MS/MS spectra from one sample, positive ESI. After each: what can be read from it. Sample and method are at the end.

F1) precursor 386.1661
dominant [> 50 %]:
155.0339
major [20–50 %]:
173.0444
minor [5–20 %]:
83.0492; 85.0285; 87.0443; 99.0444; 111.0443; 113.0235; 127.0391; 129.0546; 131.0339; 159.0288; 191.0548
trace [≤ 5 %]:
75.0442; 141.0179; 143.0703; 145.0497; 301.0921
Ion C14H28NO11+, likely [M+NH4]+ of C14H24O11; structure open. Likely class: Organooxygen compounds. Eluted at 117 s.
Assigned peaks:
  191.0548 C7H11O6+
  173.0444 C7H9O5+
  159.0288 C6H7O5+
  155.0339 C7H7O4+
  145.0497 C6H9O4+
  141.0179 C6H5O4+
  131.0339 C5H7O4+
  129.0546 C6H9O3+
  127.0391 C6H7O3+
  113.0235 C5H5O3+
  111.0443 C6H7O2+
  99.0444 C5H7O2+
  87.0443 C4H7O2+
  85.0285 C4H5O2+
  83.0492 C5H7O+

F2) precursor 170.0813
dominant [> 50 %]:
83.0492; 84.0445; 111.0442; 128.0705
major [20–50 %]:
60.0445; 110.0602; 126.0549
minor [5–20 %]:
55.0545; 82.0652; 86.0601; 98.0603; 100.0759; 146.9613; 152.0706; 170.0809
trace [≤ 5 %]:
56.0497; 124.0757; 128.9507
Composition C8H12NO3+; not identified further. Eluted at 118 s.
Assigned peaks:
  170.0809 C8H12NO3+ (precursor)
  152.0706 C8H10NO2+ loss of H2O
  128.0705 C6H10NO2+ loss of C2H2O
  126.0549 C6H8NO2+ loss of C2H4O
  111.0442 C6H7O2+ loss of C2H5NO
  110.0602 C6H8NO+ loss of C2H4O2
  100.0759 C5H10NO+ loss of C3H2O2
  98.0603 C5H8NO+ loss of C3H4O2
  86.0601 C4H8NO+ loss of C4H4O2
  84.0445 C4H6NO+ loss of C4H6O2
  83.0492 C5H7O+ loss of C3H5NO2
  82.0652 C5H8N+ loss of C3H4O3
  60.0445 C2H6NO+
  56.0497 C3H6N+
  55.0545 C4H7+

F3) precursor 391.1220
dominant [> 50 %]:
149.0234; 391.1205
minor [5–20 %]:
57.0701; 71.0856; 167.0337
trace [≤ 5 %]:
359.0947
Ion C14H24NaO11+, likely [M+Na]+ of C14H24O11; structure open. Another ion of the same compound would help confirm this. Eluted at 119 s.
Assigned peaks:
  391.1205 C14H24NaO11+ (precursor)
  167.0337 C8H7O4+
  149.0234 C8H5O3+
  71.0856 C5H11+
  57.0701 C4H9+

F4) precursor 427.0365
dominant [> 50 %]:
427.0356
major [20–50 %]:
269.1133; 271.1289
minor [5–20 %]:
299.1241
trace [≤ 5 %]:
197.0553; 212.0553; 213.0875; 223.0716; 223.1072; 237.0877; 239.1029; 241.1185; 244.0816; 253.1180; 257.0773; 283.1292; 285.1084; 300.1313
No confident match or formula. Eluted at 123 s.

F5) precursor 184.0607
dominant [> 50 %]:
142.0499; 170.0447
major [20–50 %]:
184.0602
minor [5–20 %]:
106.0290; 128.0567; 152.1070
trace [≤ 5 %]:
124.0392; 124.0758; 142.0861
Ion C8H10NO4+, likely [M+H]+ of C8H9NO4; structure open. Eluted at 125 s.
Assigned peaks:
  184.0602 C8H10NO4+ (precursor)
  170.0447 C7H8NO4+ loss of CH2
  142.0499 C6H8NO3+ loss of C2H2O
  106.0290 C6H4NO+ loss of C2H6O3
Candidates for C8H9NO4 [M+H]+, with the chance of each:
  0.16 methyl 5-(dihydroxymethyl)pyridine-2-carboxylate, COC(=O)c1ccc(C(O)O)cn1
  0.84 other

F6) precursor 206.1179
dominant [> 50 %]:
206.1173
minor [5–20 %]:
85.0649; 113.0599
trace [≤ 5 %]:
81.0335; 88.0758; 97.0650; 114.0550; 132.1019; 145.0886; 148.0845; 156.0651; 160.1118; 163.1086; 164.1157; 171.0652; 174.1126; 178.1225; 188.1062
Composition C12H16NO2+; not identified further. Eluted at 126 s.
Assigned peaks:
  206.1173 C12H16NO2+ (precursor)
  188.1062 C12H14NO+ loss of H2O
  178.1225 C11H16NO+ loss of CO
  160.1118 C11H14N+ loss of CH2O2
  113.0599 C6H9O2+ loss of C6H7N
  97.0650 C6H9O+
  88.0758 C4H10NO+
  85.0649 C5H9O+
  81.0335 C5H5O+

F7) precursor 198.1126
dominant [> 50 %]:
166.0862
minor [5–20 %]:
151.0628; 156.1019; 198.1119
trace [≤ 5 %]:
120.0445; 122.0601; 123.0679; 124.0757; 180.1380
Ion C10H16NO3+, likely [M+H]+ of C10H15NO3; structure open. Eluted at 126 s.
Assigned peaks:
  198.1119 C10H16NO3+ (precursor)
  166.0862 C9H12NO2+ loss of CH4O
  156.1019 C8H14NO2+ loss of C2H2O
  151.0628 C8H9NO2+•

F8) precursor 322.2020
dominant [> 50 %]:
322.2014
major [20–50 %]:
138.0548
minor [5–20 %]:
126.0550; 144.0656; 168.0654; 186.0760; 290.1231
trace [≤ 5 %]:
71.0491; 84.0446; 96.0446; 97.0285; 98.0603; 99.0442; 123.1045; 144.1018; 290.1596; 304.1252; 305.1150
Composition C18H28NO4+; not identified further. Eluted at 128 s.
Assigned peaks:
  322.2014 C18H28NO4+ (precursor)
  186.0760 C8H12NO4+
  168.0654 C8H10NO3+
  144.1018 C7H14NO2+
  144.0656 C6H10NO3+
  138.0548 C7H8NO2+
  126.0550 C6H8NO2+
  99.0442 C5H7O2+
  98.0603 C5H8NO+
  96.0446 C5H6NO+
  84.0446 C4H6NO+

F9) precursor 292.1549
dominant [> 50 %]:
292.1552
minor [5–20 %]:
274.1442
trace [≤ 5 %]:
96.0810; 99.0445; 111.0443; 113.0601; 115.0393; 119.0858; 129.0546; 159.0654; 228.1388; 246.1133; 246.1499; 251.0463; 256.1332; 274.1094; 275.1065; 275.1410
Ion C16H22NO4+, likely [M+H]+ of C16H21NO4; structure open. Eluted at 128 s.
Assigned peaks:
  292.1552 C16H22NO4+ (precursor)
  274.1442 C16H20NO3+ loss of H2O
  256.1332 C16H18NO2+ loss of 2 H2O
  246.1499 C15H20NO2+ loss of CH2O2
  246.1133 C14H16NO3+ loss of C2H6O
  228.1388 C15H18NO+ loss of CH2O2 + H2O
  159.0654 C7H11O4+
  129.0546 C6H9O3+
  119.0858 C9H11+
  115.0393 C5H7O3+
  113.0601 C6H9O2+
  111.0443 C6H7O2+
  99.0445 C5H7O2+
  96.0810 C6H10N+

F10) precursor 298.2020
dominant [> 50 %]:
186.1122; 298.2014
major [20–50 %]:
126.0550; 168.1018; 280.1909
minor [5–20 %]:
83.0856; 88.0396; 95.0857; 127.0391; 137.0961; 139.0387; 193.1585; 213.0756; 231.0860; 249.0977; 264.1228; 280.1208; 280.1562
Composition C16H28NO4+; not identified further. Eluted at 129 s.
Assigned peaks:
  298.2014 C16H28NO4+ (precursor)
  280.1909 C16H26NO3+ loss of H2O
  193.1585 C13H21O+
  186.1122 C9H16NO3+
  168.1018 C9H14NO2+
  139.0387 C7H7O3+
  137.0961 C9H13O+
  127.0391 C6H7O3+
  126.0550 C6H8NO2+
  95.0857 C7H11+
  88.0396 C3H6NO2+
  83.0856 C6H11+

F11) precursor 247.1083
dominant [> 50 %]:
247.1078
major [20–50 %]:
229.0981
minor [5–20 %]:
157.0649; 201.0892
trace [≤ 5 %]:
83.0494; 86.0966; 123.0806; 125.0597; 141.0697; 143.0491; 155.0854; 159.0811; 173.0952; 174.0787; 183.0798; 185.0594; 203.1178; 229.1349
Ion C13H15N2O3+, likely [M+H]+ of C13H14N2O3; structure open. Eluted at 131 s.
Assigned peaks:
  247.1078 C13H15N2O3+ (precursor)
  229.0981 C13H13N2O2+ loss of H2O
  203.1178 C12H15N2O+ loss of CO2
  185.0594 C12H9O2+ loss of CH6N2O
  174.0787 C10H10N2O+•
  157.0649 C11H9O+ loss of C2H6N2O2
  155.0854 C12H11+ loss of CH4N2O3
  141.0697 C11H9+
  125.0597 C7H9O2+

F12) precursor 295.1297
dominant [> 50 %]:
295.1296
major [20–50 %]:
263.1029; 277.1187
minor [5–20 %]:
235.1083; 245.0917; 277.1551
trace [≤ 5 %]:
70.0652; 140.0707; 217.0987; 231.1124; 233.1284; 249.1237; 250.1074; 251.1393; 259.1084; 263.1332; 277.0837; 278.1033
Composition C14H19N2O5+; not identified further. Eluted at 133 s.
Assigned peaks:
  295.1296 C14H19N2O5+ (precursor)
  278.1033 C14H16NO5+ loss of NH3
  277.1187 C14H17N2O4+ loss of H2O
  263.1029 C13H15N2O4+ loss of CH4O
  259.1084 C14H15N2O3+ loss of 2 H2O
  251.1393 C13H19N2O3+ loss of CO2
  250.1074 C13H16NO4+ loss of CH3NO
  249.1237 C13H17N2O3+ loss of CH2O2
  245.0917 C13H13N2O3+ loss of CH6O2
  235.1083 C12H15N2O3+ loss of C2H4O2
  233.1284 C13H17N2O2+ loss of CH2O3
  231.1124 C13H15N2O2+ loss of CH2O2 + H2O
  140.0707 C7H10NO2+
  70.0652 C4H8N+

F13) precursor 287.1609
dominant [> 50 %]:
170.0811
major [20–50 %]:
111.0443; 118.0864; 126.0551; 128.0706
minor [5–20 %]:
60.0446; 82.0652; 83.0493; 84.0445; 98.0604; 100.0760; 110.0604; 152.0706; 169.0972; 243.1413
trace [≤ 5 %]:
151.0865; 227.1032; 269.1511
Composition C13H23N2O5+; not identified further. Eluted at 134 s.
Assigned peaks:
  269.1511 C13H21N2O4+ loss of H2O
  227.1032 C10H15N2O4+ loss of C3H8O
  170.0811 C8H12NO3+
  169.0972 C8H13N2O2+
  152.0706 C8H10NO2+
  151.0865 C8H11N2O+
  128.0706 C6H10NO2+
  126.0551 C6H8NO2+
  118.0864 C5H12NO2+
  111.0443 C6H7O2+
  110.0604 C6H8NO+
  100.0760 C5H10NO+
  98.0604 C5H8NO+
  84.0445 C4H6NO+
  83.0493 C5H7O+
  82.0652 C5H8N+
  60.0446 C2H6NO+

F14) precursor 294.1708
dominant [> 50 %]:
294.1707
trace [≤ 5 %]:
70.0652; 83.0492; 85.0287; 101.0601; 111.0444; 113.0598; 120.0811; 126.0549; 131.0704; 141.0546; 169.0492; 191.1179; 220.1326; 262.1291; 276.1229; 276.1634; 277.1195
Composition C16H24NO4+; not identified further. Eluted at 134 s.
Assigned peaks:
  294.1707 C16H24NO4+ (precursor)
  220.1326 C13H18NO2+ loss of C3H6O2
  169.0492 C8H9O4+
  141.0546 C7H9O3+
  131.0704 C6H11O3+
  126.0549 C6H8NO2+
  120.0811 C8H10N+
  113.0598 C6H9O2+
  111.0444 C6H7O2+
  101.0601 C5H9O2+
  85.0287 C4H5O2+
  83.0492 C5H7O+
  70.0652 C4H8N+

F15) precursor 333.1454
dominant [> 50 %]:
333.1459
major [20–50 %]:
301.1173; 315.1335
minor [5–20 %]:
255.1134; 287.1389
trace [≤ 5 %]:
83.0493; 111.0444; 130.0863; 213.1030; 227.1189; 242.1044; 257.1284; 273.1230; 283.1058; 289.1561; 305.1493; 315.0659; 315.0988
Ion C17H21N2O5+, likely [M+H]+ of C17H20N2O5; structure open. Eluted at 135 s.
Assigned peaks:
  333.1459 C17H21N2O5+ (precursor)
  315.1335 C17H19N2O4+ loss of H2O
  305.1493 C16H21N2O4+ loss of CO
  301.1173 C16H17N2O4+ loss of CH4O
  289.1561 C16H21N2O3+ loss of CO2
  287.1389 C16H19N2O3+ loss of CH2O2
  273.1230 C15H17N2O3+ loss of C2H4O2
  257.1284 C15H17N2O2+ loss of C2H4O3
  255.1134 C15H15N2O2+ loss of C2H6O3
  227.1189 C14H15N2O+
  213.1030 C13H13N2O+
  130.0863 C6H12NO2+
  111.0444 C6H7O2+
  83.0493 C5H7O+

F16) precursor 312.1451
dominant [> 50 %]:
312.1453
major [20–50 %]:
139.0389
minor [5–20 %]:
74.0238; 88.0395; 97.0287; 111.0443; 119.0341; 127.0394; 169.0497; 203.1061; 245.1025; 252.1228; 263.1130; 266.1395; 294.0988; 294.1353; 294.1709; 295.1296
Ion C15H22NO6+, likely [M+H]+ of C15H21NO6; structure open. Eluted at 135 s.
Assigned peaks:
  312.1453 C15H22NO6+ (precursor)
  294.1353 C15H20NO5+ loss of H2O
  266.1395 C14H20NO4+ loss of CH2O2
  252.1228 C13H18NO4+ loss of C2H4O2
  245.1025 C11H17O6+ loss of C4H5N
  203.1061 C13H15O2+
  169.0497 C8H9O4+
  139.0389 C7H7O3+
  127.0394 C6H7O3+
  119.0341 C4H7O4+
  111.0443 C6H7O2+
  97.0287 C5H5O2+
  88.0395 C3H6NO2+
  74.0238 C2H4NO2+

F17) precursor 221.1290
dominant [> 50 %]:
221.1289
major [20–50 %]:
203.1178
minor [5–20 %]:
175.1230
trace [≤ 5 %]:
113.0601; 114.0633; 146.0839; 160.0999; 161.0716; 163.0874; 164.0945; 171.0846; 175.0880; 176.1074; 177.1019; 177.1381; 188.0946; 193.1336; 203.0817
Ion C12H17N2O2+, likely [M+H]+ of C12H16N2O2; structure open. Eluted at 135 s.
Assigned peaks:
  221.1289 C12H17N2O2+ (precursor)
  203.1178 C12H15N2O+ loss of H2O
  193.1336 C11H17N2O+ loss of CO
  177.1381 C11H17N2+ loss of CO2
  177.1019 C10H13N2O+ loss of C2H4O
  175.1230 C11H15N2+ loss of CH2O2

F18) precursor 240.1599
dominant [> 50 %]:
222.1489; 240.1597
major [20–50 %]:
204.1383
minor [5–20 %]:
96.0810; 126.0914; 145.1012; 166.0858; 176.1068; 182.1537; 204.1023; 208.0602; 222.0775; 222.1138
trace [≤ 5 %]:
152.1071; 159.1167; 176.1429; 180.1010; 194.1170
Ion C13H22NO3+, likely [M+H]+ of C13H21NO3; structure open. Eluted at 138 s.
Assigned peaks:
  240.1597 C13H22NO3+ (precursor)
  222.1489 C13H20NO2+ loss of H2O
  204.1383 C13H18NO+ loss of 2 H2O
  194.1170 C11H16NO2+ loss of C2H6O
  182.1537 C11H20NO+ loss of C2H2O2
  176.1429 C12H18N+ loss of CH2O2 + H2O
  176.1068 C11H14NO+ loss of C2H8O2
  166.0858 C9H12NO2+ loss of C4H10O
  159.1167 C12H15+ loss of CH7NO3
  152.1071 C9H14NO+ loss of C4H8O2
  145.1012 C11H13+ loss of C2H9NO3
  126.0914 C7H12NO+
  96.0810 C6H10N+

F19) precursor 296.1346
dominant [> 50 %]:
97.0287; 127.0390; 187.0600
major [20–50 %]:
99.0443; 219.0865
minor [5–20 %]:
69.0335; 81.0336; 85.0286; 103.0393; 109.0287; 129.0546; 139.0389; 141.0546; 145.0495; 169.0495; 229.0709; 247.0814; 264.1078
Ion C11H22NO8+, likely [M+NH4]+ of C11H18O8; structure open. Eluted at 139 s.
Assigned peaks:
  264.1078 C10H18NO7+ loss of CH4O
  247.0814 C10H15O7+ loss of CH7NO
  229.0709 C10H13O6+ loss of CH9NO2
  219.0865 C9H15O6+ loss of C2H7NO2
  187.0600 C8H11O5+
  169.0495 C8H9O4+
  145.0495 C6H9O4+
  141.0546 C7H9O3+
  139.0389 C7H7O3+
  129.0546 C6H9O3+
  127.0390 C6H7O3+
  109.0287 C6H5O2+
  103.0393 C4H7O3+
  99.0443 C5H7O2+
  97.0287 C5H5O2+
  85.0286 C4H5O2+
  81.0336 C5H5O+
  69.0335 C4H5O+

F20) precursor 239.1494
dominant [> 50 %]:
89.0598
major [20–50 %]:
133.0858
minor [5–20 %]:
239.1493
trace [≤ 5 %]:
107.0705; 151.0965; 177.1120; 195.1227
Composition C10H23O6+; not identified further. Likely class: Organooxygen compounds. Eluted at 142 s.
Assigned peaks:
  239.1493 C10H23O6+ (precursor)
  177.1120 C8H17O4+ loss of C2H6O2
  133.0858 C6H13O3+
  89.0598 C4H9O2+

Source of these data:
Listed for the study as a whole: environmental samples, Synechococcus
MS platform: Q Exactive
Method: positive mode, Q Exactive, MS2 DDA
Material: marine DOM extract only
Title: DOM LCMS Interlab Ring Trial - Lab 2
Accession: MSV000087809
